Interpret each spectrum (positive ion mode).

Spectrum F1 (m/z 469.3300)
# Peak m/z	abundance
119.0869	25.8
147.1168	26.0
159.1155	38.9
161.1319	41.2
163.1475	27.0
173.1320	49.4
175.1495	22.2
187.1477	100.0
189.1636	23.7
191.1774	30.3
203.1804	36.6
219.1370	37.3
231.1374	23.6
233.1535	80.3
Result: Assigned ions: 233.1535 C15H21O2+, 187.1477 C14H19+. Composition C30H45O4+; not identified further. Elutes at 4.9 min.

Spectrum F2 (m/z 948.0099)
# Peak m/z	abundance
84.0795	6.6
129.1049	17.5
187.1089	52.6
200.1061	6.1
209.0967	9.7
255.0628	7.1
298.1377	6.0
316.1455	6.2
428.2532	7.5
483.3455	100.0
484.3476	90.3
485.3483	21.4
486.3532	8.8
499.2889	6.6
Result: Not annotated. Elutes at 6.1 min.

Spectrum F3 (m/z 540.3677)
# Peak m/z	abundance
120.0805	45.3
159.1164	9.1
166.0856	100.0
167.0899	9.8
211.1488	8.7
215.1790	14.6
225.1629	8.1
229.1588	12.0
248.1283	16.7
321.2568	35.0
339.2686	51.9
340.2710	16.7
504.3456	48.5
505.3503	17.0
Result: Losses: H4O2 (two waters) to 504.3456. [M+H]+, C33H49NO5, C(CC(C)C1CCC2C3CCC4CC(O)CCC4(C)C3CC(O)C12C)C(=O)NC(Cc1ccccc1)C(=O)O, Phe-DCA [level 2] Ambiguous: Phenylalanine conjugated chenodeoxycholic acid (CC(CCC(=O)NC(Cc1ccccc1)C(=O)O)C1CCC2C3C(O)CC4CC(O)CCC4(C)C3CCC12C) fits too. Elutes at 6.3 min.

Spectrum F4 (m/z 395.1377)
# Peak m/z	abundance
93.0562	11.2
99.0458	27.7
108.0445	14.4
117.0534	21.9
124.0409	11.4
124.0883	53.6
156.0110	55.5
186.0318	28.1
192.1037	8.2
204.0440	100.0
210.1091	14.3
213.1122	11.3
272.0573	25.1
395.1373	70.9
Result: Peaks explained: 156.0110 C6H6NO2S+, 108.0445 C6H6NO+. C17H23N4O5S+; most likely C17H22N4O5S as [M+H]+. No structure assigned. Likely class: Benzene and substituted derivatives. Elutes at 2.7 min.
Chance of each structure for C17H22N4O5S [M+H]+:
  Cc1cc(C)nc(NS(=O)(=O)c2ccc(NC3CC(O)C(CO)O3)cc2)n1 (in silico) (0.17)
  not listed (0.83)

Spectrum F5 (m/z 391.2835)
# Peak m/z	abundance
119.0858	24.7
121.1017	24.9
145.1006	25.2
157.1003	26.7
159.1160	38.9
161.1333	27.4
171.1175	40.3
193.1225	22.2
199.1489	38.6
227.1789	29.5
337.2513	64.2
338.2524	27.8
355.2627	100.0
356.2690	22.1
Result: Main product ions: 355.2627 C24H35O2+, 337.2513 C24H33O+, 227.1789 C17H23+, 199.1489 C15H19+, 171.1175 C13H15+, 159.1160 C12H15+. Composition C24H39O4+; not identified further. Likely class: Steroids and steroid derivatives. Elutes at 4.9 min.
Chance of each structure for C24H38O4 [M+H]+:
  3beta,6beta-Dihydroxychol-4-en-24-oic Acid, CC(CCC(=O)O)C1CCC2C3CC(O)C4=CC(O)CCC4(C)C3CCC12C (0.07)
  3alpha,12alpha-Dihydroxy-5beta-chol-8-en-24-oic Acid, CC(CCC(=O)O)C1CCC2C3=C(CC(O)C21C)C1(C)CCC(O)CC1CC3 (0.04)
  7alpha-hydroxy-3-oxo-5beta-cholan-24-oate, CC(CCC(=O)O)C1CCC2C3C(O)CC4CC(=O)CCC4(C)C3CCC12C (0.03)
  not listed (0.86)

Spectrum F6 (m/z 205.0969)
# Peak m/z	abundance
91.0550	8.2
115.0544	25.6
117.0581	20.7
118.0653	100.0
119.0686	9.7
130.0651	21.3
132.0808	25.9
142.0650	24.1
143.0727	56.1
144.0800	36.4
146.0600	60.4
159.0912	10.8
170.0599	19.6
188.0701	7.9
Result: [M+H]+ of Tryptophan (C11H12N2O2); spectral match. NC(Cc1c[nH]c2ccccc12)C(=O)O No standard was run, so an isomer is possible. Belongs to Indoles and derivatives. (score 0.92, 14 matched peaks). Elutes at 0.8 min.

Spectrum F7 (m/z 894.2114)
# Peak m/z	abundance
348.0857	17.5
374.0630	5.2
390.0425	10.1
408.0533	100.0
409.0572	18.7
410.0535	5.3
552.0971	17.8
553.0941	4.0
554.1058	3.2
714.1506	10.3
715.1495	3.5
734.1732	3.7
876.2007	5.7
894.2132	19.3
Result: Unassigned. Elutes at 3.4 min.

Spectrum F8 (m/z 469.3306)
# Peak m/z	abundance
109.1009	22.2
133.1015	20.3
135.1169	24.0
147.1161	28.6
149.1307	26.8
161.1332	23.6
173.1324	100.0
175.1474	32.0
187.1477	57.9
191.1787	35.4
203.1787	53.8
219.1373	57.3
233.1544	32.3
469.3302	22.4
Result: Fragment formulas: 219.1373 C14H19O2+, 187.1477 C14H19+, 173.1324 C13H17+. Composition C30H45O4+; not identified further. Likely class: Prenol lipids. Elutes at 5.7 min.

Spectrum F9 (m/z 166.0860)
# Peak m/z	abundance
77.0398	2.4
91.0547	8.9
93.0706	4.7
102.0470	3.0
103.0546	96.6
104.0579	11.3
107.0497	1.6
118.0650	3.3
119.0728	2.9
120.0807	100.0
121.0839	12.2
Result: Peaks explained: 120.0807 C8H10N+, 103.0546 C8H7+. Composition C9H12NO2+; not identified further. Elutes at 0.5 min.

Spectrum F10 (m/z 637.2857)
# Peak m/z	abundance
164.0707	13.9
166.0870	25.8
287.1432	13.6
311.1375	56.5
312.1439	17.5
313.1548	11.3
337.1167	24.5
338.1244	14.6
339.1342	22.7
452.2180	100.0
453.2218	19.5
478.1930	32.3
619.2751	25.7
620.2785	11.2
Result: Assigned ions: 452.2180 C25H30N3O5+, 166.0870 C9H12NO2+. C33H41N4O9+; most likely C33H40N4O9 as [M+H]+. No structure assigned. Elutes at 3.5 min.
Chance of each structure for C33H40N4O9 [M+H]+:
  CC1=C(CCC(=O)O)C(=Cc2[nH]c(CC3NC(=O)C(C(O)CO)=C3C)c(C)c2CCC(=O)O)N=C1C=C1NC(=O)C(C)=C1CCO (in silico) (0.06)
  Cc1c(C=O)[nH]c(Cc2[nH]c3c(c2C)C(=O)C(C(=O)O)C3c2[nH]c(CC3NC(=O)C(CO)C3C)c(C)c2CCC(=O)O)c1CCO (in silico) (0.04)
  not listed (0.90)

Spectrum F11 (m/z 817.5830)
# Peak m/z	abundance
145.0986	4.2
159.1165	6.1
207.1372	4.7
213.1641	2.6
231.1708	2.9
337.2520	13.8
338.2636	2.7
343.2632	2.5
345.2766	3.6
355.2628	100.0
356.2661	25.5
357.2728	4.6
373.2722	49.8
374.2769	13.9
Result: Fragments: 373.2722 C24H37O3+, 355.2628 C24H35O2+, 337.2520 C24H33O+, 159.1165 C12H15+. Composition C48H81O10+; not identified further. Likely class: Steroids and steroid derivatives. Elutes at 4.8 min.
Chance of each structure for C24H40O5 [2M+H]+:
  cholic acid, CC(CCC(=O)O)C1CCC2C3C(O)CC4CC(O)CCC4(C)C3CC(O)C12C (0.30)
  not listed (0.70)

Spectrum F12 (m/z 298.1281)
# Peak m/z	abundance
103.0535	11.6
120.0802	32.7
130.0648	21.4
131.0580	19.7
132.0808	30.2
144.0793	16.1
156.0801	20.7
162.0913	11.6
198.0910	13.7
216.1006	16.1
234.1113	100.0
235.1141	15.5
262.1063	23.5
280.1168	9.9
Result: C14H20NO6+; most likely C14H19NO6 as [M+H]+. No structure assigned. Likely class: Carboxylic acids and derivatives. Elutes at 0.5 min.
Chance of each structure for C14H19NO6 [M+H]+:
  O=C(O)C(Cc1ccccc1)NCC1(O)OCC(O)C1O (0.28)
  O=CC(NC(Cc1ccccc1)C(=O)O)C(O)C(O)CO (in silico) (0.05)
  O=C(O)C(Cc1ccccc1)N=CC(O)C(O)C(O)CO (in silico) (0.03)
  not listed (0.64)

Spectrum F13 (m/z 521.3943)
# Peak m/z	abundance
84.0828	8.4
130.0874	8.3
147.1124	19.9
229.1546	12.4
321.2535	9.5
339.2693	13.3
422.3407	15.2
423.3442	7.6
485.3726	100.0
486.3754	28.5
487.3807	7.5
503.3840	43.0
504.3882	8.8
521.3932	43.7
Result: Fragments: 503.3840 C30H51N2O4+, 485.3726 C30H49N2O3+, 422.3407 C29H44NO+, 321.2535 C19H33N2O2+, 229.1546 C11H21N2O3+, 147.1124 C6H15N2O2+. Lys-DCA, CC(CCC(=O)NC(CCCCN)C(=O)O)C1CCC2C3CCC4CC(O)CCC4(C)C3CC(O)C12C or a close isomer (C30H52N2O5, [M+H]+). Likely class: Steroids and steroid derivatives. Elutes at 4.9 min.
Chance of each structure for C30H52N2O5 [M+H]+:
  Lys-DCA, CC(CCC(=O)NC(CCCCN)C(=O)O)C1CCC2C3CCC4CC(O)CCC4(C)C3CC(O)C12C (0.15)
  CC(CCC(=O)NCCCCC(N)C(=O)O)C1CCC2C3CCC4CC(O)CCC4(C)C3CC(O)C12C (0.03)
  not listed (0.82)

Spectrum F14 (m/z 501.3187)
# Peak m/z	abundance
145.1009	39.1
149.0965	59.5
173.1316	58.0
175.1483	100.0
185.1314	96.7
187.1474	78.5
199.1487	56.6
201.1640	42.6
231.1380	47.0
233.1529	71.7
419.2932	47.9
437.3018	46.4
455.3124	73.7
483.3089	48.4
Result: Assigned ions: 185.1314 C14H17+, 175.1483 C13H19+. Composition C30H45O6+; not identified further. Elutes at 5.6 min.

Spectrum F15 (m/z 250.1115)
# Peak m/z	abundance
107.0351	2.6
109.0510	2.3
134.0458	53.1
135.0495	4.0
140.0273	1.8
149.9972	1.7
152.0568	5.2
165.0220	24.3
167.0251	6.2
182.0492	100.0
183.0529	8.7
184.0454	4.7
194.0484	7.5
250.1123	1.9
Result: Peaks explained: 182.0492 C6H8N5S+, 134.0458 C5H4N5+. C11H16N5S+; most likely C11H15N5S as [M+H]+. No structure assigned. Likely class: Imidazopyrimidines. Elutes at 4.5 min.
Chance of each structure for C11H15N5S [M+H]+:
  N-(3-methylbut-2-enyl)-2-methylsulfanyl-7H-purin-6-amine, CSc1nc(NCC=C(C)C)c2[nH]cnc2n1 (0.34)
  not listed (0.66)

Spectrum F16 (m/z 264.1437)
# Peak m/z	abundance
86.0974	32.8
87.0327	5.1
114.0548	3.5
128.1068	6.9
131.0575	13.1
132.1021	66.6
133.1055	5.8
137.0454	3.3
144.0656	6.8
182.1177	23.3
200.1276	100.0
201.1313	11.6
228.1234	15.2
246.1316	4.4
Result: Peaks explained: 200.1276 C10H18NO3+, 132.1021 C6H14NO2+, 86.0974 C5H12N+. C11H22NO6+; most likely C11H21NO6 as [M+H]+. No structure assigned. Likely class: Carboxylic acids and derivatives. Elutes at 0.4 min.
Chance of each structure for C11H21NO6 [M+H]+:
  CC(C)CC(NCC(=O)C(O)C(O)CO)C(=O)O (0.19)
  CC(C)CC(NCC1(O)OCC(O)C1O)C(=O)O (in silico) (0.16)
  not listed (0.65)

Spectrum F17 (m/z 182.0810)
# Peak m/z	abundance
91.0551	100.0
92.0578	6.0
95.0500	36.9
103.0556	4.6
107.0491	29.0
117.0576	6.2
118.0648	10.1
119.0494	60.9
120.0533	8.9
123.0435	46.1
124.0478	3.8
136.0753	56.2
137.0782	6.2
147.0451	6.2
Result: Characteristic ions: 91.0551 benzyl/tropylium. [M+H]+, C9H11NO3, NC(Cc1ccc(O)cc1)C(=O)O, Tyrosine [level 2] A positional isomer or stereoisomer could give the same spectrum. Compound class: Organic acids and derivatives > Carboxylic acids and derivatives. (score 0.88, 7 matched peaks). Elutes at 0.4 min.

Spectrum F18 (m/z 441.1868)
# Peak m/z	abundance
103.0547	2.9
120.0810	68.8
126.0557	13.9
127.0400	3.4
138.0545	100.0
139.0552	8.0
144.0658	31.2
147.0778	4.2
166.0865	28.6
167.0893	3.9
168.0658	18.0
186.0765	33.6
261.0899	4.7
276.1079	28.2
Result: Main product ions: 186.0765 C8H12NO4+, 144.0658 C6H10NO3+, 138.0545 C7H8NO2+, 120.0810 C8H10N+. C20H29N2O9+; most likely C20H28N2O9 as [M+H]+. No structure assigned. Elutes at 0.5 min.

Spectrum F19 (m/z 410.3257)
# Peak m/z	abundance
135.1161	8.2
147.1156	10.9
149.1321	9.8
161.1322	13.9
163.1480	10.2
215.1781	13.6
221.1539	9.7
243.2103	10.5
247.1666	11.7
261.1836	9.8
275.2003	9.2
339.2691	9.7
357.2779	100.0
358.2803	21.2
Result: Main product ions: 357.2779 C24H37O2+, 163.1480 C12H19+, 161.1322 C12H17+. Level 3: C24H40O4 | [M+NH4]+ | Deoxycholic acid or isomer | CC(CCC(=O)O)C1CCC2C3CCC4CC(O)CCC4(C)C3CC(O)C12C Alternative with the same formula: ChenoDeoxyCholic acid (CC(CCC(=O)O)C1CCC2C3C(O)CC4CC(O)CCC4(C)C3CCC12C). (Lipids and lipid-like molecules > Steroids and steroid derivatives). Elutes at 6.0 min.

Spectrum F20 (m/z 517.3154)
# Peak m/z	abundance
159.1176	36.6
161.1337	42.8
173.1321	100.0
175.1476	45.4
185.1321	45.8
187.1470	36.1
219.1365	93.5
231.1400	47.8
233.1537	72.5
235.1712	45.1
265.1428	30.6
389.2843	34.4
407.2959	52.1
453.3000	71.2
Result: Main product ions: 233.1537 C15H21O2+, 173.1321 C13H17+. C30H45O7+; most likely C30H44O7 as [M+H]+. No structure assigned. Elutes at 5.1 min.

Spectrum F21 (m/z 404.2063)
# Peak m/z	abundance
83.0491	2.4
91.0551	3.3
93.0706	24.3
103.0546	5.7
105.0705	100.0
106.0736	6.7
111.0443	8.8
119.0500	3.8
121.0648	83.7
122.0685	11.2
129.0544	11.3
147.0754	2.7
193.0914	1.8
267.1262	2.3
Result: Assigned ions: 121.0648 C8H9O+, 105.0705 C8H9+. C22H30NO6+; most likely C22H26O6 as [M+NH4]+. No structure assigned. Elutes at 5.3 min.
Chance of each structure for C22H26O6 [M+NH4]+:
  Cc1ccc(C2OC3COC(c4ccc(C)cc4)OC3C(C(O)CO)O2)cc1 (0.46)
  Cc1ccc(C2OCC(C(O)C(O)C3COC(c4ccc(C)cc4)O3)O2)cc1 (0.08)
  Cc1ccccc1C1OC2COC(c3ccccc3C)OC2C(C(O)CO)O1 (0.05)
  Cc1ccc(C2OCC(C3OC(c4ccc(C)cc4)OC3C(O)CO)O2)cc1 (0.05)
  not listed (0.36)

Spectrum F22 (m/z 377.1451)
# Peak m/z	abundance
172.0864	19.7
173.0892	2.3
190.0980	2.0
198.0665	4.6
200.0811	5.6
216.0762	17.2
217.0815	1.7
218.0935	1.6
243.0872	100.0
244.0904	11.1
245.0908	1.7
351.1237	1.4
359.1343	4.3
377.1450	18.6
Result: Peaks explained: 243.0872 C12H11N4O2+, 172.0864 C10H10N3+. Neutral formula C17H20N4O6 ([M+H]+); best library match Riboflavin, SMILES Cc1cc2nc3c(O)nc(=O)nc-3n(CC(O)C(O)C(O)CO)c2cc1C. Isomers are not excluded. Class: Pteridines and derivatives. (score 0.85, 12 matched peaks). Elutes at 2.8 min.

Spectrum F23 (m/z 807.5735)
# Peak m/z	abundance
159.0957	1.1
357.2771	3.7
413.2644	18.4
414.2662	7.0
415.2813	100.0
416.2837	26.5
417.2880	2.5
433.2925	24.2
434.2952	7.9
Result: Assigned ions: 433.2925 C24H42NaO5+, 415.2813 C24H40NaO4+. Composition C48H80NaO8+; not identified further. Likely class: Steroids and steroid derivatives. Elutes at 6.0 min.

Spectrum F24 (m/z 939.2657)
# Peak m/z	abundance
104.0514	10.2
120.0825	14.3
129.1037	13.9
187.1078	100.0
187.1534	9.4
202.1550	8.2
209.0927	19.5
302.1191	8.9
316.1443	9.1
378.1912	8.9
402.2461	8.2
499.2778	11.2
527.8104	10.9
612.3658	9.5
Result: Not annotated. Elutes at 6.0 min.

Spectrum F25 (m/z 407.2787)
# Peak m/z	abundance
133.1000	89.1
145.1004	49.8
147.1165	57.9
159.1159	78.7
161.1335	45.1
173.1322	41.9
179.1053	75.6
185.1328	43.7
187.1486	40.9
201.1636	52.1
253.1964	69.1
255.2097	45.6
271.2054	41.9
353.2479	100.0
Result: Assigned ions: 353.2479 C24H33O2+, 159.1159 C12H15+, 147.1165 C11H15+. C24H39O5+; most likely C24H38O5 as [M+H]+. No structure assigned. Likely class: Steroids and steroid derivatives. Elutes at 4.2 min.

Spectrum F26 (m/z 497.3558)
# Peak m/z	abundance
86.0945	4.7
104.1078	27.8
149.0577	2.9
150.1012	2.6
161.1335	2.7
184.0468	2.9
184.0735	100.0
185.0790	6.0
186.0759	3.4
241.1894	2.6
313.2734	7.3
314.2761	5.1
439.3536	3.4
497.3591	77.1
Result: No confident match or formula. Elutes at 6.6 min.

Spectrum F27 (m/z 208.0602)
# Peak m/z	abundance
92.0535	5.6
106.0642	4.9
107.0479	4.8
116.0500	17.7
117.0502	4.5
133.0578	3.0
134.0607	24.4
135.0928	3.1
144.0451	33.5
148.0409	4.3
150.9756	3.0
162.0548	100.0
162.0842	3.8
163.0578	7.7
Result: Composition C10H10NO4+; not identified further. This ion alone may not settle the call. Elutes at 1.3 min.

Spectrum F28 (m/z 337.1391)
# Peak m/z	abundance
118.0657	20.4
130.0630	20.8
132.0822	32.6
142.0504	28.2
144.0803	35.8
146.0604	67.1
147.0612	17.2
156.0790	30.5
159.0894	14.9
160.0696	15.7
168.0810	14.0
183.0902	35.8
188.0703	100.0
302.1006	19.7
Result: Assigned ions: 188.0703 C11H10NO2+, 146.0604 C9H8NO+. C16H21N2O6+; most likely C16H20N2O6 as [M+H]+. No structure assigned. Elutes at 0.9 min.
Chance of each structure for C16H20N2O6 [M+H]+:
  NC(Cc1cn(C2OCC(O)C(O)C2O)c2ccccc12)C(=O)O (0.11)
  NC(Cc1cn(C2OC(CO)C(O)C2O)c2ccccc12)C(=O)O (in silico) (0.09)
  O=C(O)C1Cc2c([nH]c3ccccc23)C(C(O)C(O)C(O)CO)N1 (0.08)
  NC(Cc1c(C2OCC(O)C(O)C2O)[nH]c2ccccc12)C(=O)O (0.07)
  not listed (0.65)

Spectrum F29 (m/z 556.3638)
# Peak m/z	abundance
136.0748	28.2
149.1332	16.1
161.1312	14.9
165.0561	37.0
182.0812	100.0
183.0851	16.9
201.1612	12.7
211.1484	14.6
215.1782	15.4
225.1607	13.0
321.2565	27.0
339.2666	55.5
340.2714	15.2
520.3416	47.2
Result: Assigned ions: 520.3416 C33H46NO4+, 182.0812 C9H12NO3+. Tyr-DCA, CC(CCC(=O)NC(Cc1ccc(O)cc1)C(=O)O)C1CCC2C3CCC4CC(O)CCC4(C)C3CC(O)C12C or a close isomer (C33H49NO6, [M+H]+). Likely class: Steroids and steroid derivatives. Elutes at 5.7 min.
Chance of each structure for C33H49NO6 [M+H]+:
  Tyr-DCA, CC(CCC(=O)NC(Cc1ccc(O)cc1)C(=O)O)C1CCC2C3CCC4CC(O)CCC4(C)C3CC(O)C12C (0.35)
  Tyr-CDCA, CC(CCC(=O)NC(Cc1ccc(O)cc1)C(=O)O)C1CCC2C3C(O)CC4CC(O)CCC4(C)C3CCC12C (0.05)
  not listed (0.60)

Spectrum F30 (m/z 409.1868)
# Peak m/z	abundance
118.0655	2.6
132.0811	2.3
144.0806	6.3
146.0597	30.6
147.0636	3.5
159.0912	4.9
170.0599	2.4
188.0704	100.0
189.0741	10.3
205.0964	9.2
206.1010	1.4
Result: Fragments: 205.0964 C11H13N2O2+, 188.0704 C11H10NO2+, 159.0912 C10H11N2+, 146.0597 C9H8NO+, 144.0806 C10H10N+. Composition C22H25N4O4+; not identified further. Likely class: Indoles and derivatives. Elutes at 0.8 min.
Chance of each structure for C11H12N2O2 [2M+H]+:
  Tryptophan, NC(Cc1c[nH]c2ccccc12)C(=O)O (0.30)
  not listed (0.70)

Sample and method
Organism: Mus musculus
Mass spectrometer: impact
This injection: health: healthy; method: C18 RP-UHPLC, Bruker Maxis Impact, positive ESI; extract: methanol-water (1:1); material: caecum tissue
Title: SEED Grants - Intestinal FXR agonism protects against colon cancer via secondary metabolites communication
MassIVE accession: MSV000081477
